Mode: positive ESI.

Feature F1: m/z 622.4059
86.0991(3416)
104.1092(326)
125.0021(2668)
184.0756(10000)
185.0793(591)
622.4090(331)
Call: C31H61NO9P+; most likely C31H61NO9P as [M]+. No structure assigned. Confidence 0.96. Observed at 197 s.

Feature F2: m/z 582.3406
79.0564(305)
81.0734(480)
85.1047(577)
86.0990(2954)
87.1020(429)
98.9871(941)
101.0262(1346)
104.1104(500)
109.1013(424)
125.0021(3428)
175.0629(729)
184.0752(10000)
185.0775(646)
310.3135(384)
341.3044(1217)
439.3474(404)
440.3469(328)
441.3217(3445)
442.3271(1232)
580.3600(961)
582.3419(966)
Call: Ion formula C27H53NO10P+; adduct and structure open. Confidence 0.94. Observed at 201 s.
Peaks: 582.3419 precursor; 441.3217 C25H45O6+; 341.3044 C21H41O3+; 109.1013 C8H13+

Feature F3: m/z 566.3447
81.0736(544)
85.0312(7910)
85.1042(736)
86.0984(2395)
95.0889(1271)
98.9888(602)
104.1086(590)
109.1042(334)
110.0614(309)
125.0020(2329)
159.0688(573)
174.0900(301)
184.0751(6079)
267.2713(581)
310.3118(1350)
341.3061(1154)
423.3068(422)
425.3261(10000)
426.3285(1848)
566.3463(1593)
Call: Ion formula C27H53NO9P+; adduct and structure open. Class: Glycerophospholipids. Confidence 0.95. Observed at 201 s.
Peaks: 425.3261 C25H45O5+; 341.3061 C21H41O3+; 310.3118 C20H40NO+

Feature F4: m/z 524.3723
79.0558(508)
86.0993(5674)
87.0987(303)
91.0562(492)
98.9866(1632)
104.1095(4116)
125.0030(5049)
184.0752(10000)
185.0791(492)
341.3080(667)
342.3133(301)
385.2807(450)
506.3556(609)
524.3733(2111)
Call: Ion formula C26H55NO7P+; adduct and structure open. Confidence 1.00. Observed at 204 s.
Peaks: 524.3733 precursor; 79.0558 C6H7+

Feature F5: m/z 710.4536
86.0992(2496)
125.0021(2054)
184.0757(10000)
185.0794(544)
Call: Not annotated. Observed at 205 s.

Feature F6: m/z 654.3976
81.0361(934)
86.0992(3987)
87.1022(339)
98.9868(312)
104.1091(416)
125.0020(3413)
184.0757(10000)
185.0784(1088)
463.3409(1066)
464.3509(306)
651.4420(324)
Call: Ion formula C31H61NO11P+; adduct and structure open. Another ion of the same compound would help confirm this. Confidence 0.93. Observed at 206 s.
Peaks: 463.3409 C28H47O5+

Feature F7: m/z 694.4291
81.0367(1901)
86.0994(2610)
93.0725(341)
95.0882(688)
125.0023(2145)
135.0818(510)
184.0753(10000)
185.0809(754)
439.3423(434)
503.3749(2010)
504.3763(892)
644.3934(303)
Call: Formula only (level 4): C34H64NO11P, [M+H]+. Observed at 210 s.
Peaks: 503.3749 C31H51O5+; 439.3423 C26H47O5+; 135.0818 C9H11O+

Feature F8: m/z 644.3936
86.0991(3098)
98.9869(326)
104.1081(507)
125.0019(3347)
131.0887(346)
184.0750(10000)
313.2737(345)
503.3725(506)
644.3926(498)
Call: Ion formula C33H59NO9P+; adduct and structure open. Confidence 0.91. Observed at 212 s.
Peaks: 644.3926 precursor; 503.3725 C31H51O5+; 104.1081 C5H14NO+

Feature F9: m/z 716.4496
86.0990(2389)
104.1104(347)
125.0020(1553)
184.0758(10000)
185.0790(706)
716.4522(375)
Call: Ion formula C35H68NNaO10P+; adduct and structure open. Another ion of the same compound would help confirm this. Confidence 0.95. Observed at 213 s.

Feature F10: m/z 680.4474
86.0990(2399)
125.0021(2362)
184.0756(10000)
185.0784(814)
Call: Ion formula C34H67NO10P+; adduct and structure open. Confidence 0.99. Observed at 219 s.

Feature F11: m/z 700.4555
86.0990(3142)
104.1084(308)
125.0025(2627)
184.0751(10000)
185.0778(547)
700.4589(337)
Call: Ion formula C35H68NNaO9P+; adduct and structure open. Another ion of the same compound would help confirm this. Confidence 0.93. Observed at 223 s.

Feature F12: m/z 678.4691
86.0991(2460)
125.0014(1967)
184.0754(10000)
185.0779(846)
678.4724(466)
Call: Ion formula C35H69NO9P+; adduct and structure open. Confidence 0.98. Observed at 228 s.

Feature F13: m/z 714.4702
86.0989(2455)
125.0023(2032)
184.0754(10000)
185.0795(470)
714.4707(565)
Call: Ion formula C38H69NO9P+; adduct and structure open. Class: Glycerophospholipids. Confidence 0.90. Observed at 233 s.

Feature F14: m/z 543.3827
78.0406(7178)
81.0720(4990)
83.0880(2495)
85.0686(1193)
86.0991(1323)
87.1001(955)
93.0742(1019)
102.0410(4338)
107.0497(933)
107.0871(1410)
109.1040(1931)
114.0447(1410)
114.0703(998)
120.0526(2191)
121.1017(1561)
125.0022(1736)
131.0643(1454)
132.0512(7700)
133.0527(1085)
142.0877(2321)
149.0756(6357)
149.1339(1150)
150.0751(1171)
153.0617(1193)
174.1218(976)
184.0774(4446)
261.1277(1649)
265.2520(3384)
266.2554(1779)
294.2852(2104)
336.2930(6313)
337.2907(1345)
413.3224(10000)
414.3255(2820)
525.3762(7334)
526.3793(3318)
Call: C29H55N2O5S+; most likely C29H54N2O5S as [M+H]+. No structure assigned. Confidence 0.94. Observed at 238 s.
Peaks: 525.3762 C29H53N2O4S+ (H2O lost); 337.2907 C22H41S+; 336.2930 C21H38NO2+; 265.2520 C18H33O+; 150.0751 C5H12NO4+; 149.1339 C11H17+; 149.0756 C5H13N2OS+; 142.0877 C7H12NO2+; 131.0643 C5H11N2S+; 121.1017 C9H13+; 107.0871 C8H11+; 107.0497 C7H7O+

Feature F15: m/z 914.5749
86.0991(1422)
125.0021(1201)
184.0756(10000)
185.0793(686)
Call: Unassigned. Observed at 242 s.

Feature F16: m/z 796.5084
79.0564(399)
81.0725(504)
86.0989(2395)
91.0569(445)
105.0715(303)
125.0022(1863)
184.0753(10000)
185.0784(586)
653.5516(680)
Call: No confident match or formula. Observed at 250 s.

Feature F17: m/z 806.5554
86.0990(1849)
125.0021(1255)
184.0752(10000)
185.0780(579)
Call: Ion formula C42H81NO11P+; adduct and structure open. Confidence 0.96. Observed at 254 s.

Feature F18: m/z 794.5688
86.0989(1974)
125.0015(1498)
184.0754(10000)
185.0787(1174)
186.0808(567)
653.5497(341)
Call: Ion formula C45H81NO8P+; adduct and structure open. Confidence 0.99. Observed at 263 s.

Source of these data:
Organism or sample type: Mus musculus
Acquired on: maXis
This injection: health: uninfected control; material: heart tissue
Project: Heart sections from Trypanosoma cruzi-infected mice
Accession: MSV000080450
